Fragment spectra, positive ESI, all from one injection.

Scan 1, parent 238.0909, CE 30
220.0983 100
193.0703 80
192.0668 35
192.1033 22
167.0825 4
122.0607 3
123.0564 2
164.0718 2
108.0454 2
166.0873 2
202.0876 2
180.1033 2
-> No annotation.

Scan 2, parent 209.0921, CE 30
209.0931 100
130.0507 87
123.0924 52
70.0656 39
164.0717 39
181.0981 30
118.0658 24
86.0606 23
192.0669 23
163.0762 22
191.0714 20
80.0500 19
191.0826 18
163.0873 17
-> Likely formula C10H12N2O3 ([M+H]+, ion C10H13N2O3+). (p = 0.72).
Fragment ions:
- 209.0931 = C10H13N2O3+ precursor
- 192.0669 = C10H10NO3+ (NH3 lost)
- 191.0826 = C10H11N2O2+ (H2O lost)
- 181.0981 = C9H13N2O2+ (CO lost)
- 164.0717 = C9H10NO2+ (CH3NO lost)
- 163.0873 = C9H11N2O+ (CH2O2 lost)
- 130.0507 = C5H8NO3+ (C5H5N lost)
- 123.0924 = C7H11N2+ (C3H2O3 lost)
- 118.0658 = C8H8N+ (C2H5NO3 lost)
- 86.0606 = C4H8NO+
- 80.0500 = C5H6N+
- 70.0656 = C4H8N+

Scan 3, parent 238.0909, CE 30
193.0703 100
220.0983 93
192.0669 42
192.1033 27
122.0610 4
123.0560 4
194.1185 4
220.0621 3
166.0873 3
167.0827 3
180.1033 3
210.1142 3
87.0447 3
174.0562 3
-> Unknown.

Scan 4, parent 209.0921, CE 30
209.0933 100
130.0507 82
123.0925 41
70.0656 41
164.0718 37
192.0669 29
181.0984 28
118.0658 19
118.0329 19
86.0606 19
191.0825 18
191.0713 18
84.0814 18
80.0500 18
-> Likely formula C10H12N2O3 ([M+H]+, ion C10H13N2O3+). (p = 0.72).
Fragment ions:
- 209.0933 = C10H13N2O3+ precursor
- 192.0669 = C10H10NO3+ (NH3 lost)
- 191.0825 = C10H11N2O2+ (H2O lost)
- 181.0984 = C9H13N2O2+ (CO lost)
- 164.0718 = C9H10NO2+ (CH3NO lost)
- 130.0507 = C5H8NO3+ (C5H5N lost)
- 123.0925 = C7H11N2+ (C3H2O3 lost)
- 118.0658 = C8H8N+ (C2H5NO3 lost)
- 86.0606 = C4H8NO+
- 84.0814 = C5H10N+
- 80.0500 = C5H6N+
- 70.0656 = C4H8N+

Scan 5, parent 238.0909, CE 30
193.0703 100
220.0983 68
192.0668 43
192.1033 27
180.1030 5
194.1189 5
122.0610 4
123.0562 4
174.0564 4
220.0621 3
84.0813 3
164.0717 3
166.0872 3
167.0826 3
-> Unassigned.

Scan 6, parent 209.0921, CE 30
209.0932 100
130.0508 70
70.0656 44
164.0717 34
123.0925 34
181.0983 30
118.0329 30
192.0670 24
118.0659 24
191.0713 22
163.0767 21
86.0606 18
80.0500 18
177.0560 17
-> Likely formula C10H12N2O3 ([M+H]+, ion C10H13N2O3+). (p = 0.71).
Fragment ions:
- 209.0932 = C10H13N2O3+ precursor
- 192.0670 = C10H10NO3+ (NH3 lost)
- 181.0983 = C9H13N2O2+ (CO lost)
- 164.0717 = C9H10NO2+ (CH3NO lost)
- 130.0508 = C5H8NO3+ (C5H5N lost)
- 123.0925 = C7H11N2+ (C3H2O3 lost)
- 118.0659 = C8H8N+ (C2H5NO3 lost)
- 86.0606 = C4H8NO+
- 80.0500 = C5H6N+
- 70.0656 = C4H8N+

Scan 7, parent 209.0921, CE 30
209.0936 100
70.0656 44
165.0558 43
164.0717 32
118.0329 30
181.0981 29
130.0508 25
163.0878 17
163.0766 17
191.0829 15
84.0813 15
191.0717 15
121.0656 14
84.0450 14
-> Likely formula C10H12N2O3 ([M+H]+, ion C10H13N2O3+). (p = 0.71).
Fragment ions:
- 209.0936 = C10H13N2O3+ precursor
- 191.0829 = C10H11N2O2+ (H2O lost)
- 181.0981 = C9H13N2O2+ (CO lost)
- 165.0558 = C9H9O3+ (CH4N2 lost)
- 164.0717 = C9H10NO2+ (CH3NO lost)
- 163.0878 = C9H11N2O+ (CH2O2 lost)
- 130.0508 = C5H8NO3+ (C5H5N lost)
- 121.0656 = C8H9O+ (C2H4N2O2 lost)
- 84.0813 = C5H10N+
- 84.0450 = C4H6NO+
- 70.0656 = C4H8N+

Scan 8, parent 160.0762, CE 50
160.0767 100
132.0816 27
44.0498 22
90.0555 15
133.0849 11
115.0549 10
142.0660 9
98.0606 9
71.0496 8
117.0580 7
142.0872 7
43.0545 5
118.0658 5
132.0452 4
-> Ion formula C10H10NO+; adduct and structure open. (p = 1.00).
Fragment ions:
- 160.0767 = C10H10NO+ precursor
- 142.0660 = C10H8N+ (H2O lost)
- 132.0816 = C9H10N+ (CO lost)
- 132.0452 = C8H6NO+ (C2H4 lost)
- 118.0658 = C8H8N+ (C2H2O lost)
- 117.0580 = C8H7N+•
- 115.0549 = C9H7+ (CH3NO lost)
- 71.0496 = C4H7O+ (C6H3N lost)
- 44.0498 = C2H6N+

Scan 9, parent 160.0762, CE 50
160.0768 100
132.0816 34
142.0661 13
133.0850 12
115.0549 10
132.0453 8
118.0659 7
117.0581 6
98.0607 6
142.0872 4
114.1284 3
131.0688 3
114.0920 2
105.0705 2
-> Likely formula C10H9NO ([M+H]+, ion C10H10NO+). (p = 0.90).
Fragment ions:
- 160.0768 = C10H10NO+ precursor
- 142.0661 = C10H8N+ (H2O lost)
- 132.0816 = C9H10N+ (CO lost)
- 132.0453 = C8H6NO+ (C2H4 lost)
- 118.0659 = C8H8N+ (C2H2O lost)
- 117.0581 = C8H7N+•
- 115.0549 = C9H7+ (CH3NO lost)
- 105.0705 = C8H9+ (C2HNO lost)

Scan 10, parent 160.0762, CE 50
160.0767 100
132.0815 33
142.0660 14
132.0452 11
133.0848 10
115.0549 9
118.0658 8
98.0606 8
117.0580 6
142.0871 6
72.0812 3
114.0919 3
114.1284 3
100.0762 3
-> Likely formula C10H9NO ([M+H]+, ion C10H10NO+). (p = 0.90).
Fragment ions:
- 160.0767 = C10H10NO+ precursor
- 142.0660 = C10H8N+ (H2O lost)
- 132.0815 = C9H10N+ (CO lost)
- 132.0452 = C8H6NO+ (C2H4 lost)
- 118.0658 = C8H8N+ (C2H2O lost)
- 117.0580 = C8H7N+•
- 115.0549 = C9H7+ (CH3NO lost)

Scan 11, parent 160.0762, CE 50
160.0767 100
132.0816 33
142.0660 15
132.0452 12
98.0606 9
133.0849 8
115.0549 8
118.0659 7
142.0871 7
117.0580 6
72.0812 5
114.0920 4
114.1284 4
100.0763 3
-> Likely formula C10H9NO ([M+H]+, ion C10H10NO+). (p = 0.90).
Fragment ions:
- 160.0767 = C10H10NO+ precursor
- 142.0660 = C10H8N+ (H2O lost)
- 132.0816 = C9H10N+ (CO lost)
- 132.0452 = C8H6NO+ (C2H4 lost)
- 118.0659 = C8H8N+ (C2H2O lost)
- 117.0580 = C8H7N+•
- 115.0549 = C9H7+ (CH3NO lost)

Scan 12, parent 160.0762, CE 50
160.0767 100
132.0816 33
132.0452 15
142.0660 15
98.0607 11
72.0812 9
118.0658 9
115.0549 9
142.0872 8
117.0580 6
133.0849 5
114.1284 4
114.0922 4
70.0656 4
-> Likely formula C10H9NO ([M+H]+, ion C10H10NO+). (p = 0.90).
Fragment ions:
- 160.0767 = C10H10NO+ precursor
- 142.0660 = C10H8N+ (H2O lost)
- 132.0816 = C9H10N+ (CO lost)
- 132.0452 = C8H6NO+ (C2H4 lost)
- 118.0658 = C8H8N+ (C2H2O lost)
- 117.0580 = C8H7N+•
- 115.0549 = C9H7+ (CH3NO lost)

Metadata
Mass spectrometer: Thermo Orbitrap Exploris 480
Preparation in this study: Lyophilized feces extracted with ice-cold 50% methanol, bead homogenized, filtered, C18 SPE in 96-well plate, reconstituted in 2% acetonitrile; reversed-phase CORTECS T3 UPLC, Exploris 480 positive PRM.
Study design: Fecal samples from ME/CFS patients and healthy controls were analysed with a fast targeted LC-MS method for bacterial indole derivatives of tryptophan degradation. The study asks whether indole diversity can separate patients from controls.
Clinical group: healthy control
Extract: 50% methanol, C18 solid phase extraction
Material: feces
Sample metadata: sample source: Fecal sample
Study: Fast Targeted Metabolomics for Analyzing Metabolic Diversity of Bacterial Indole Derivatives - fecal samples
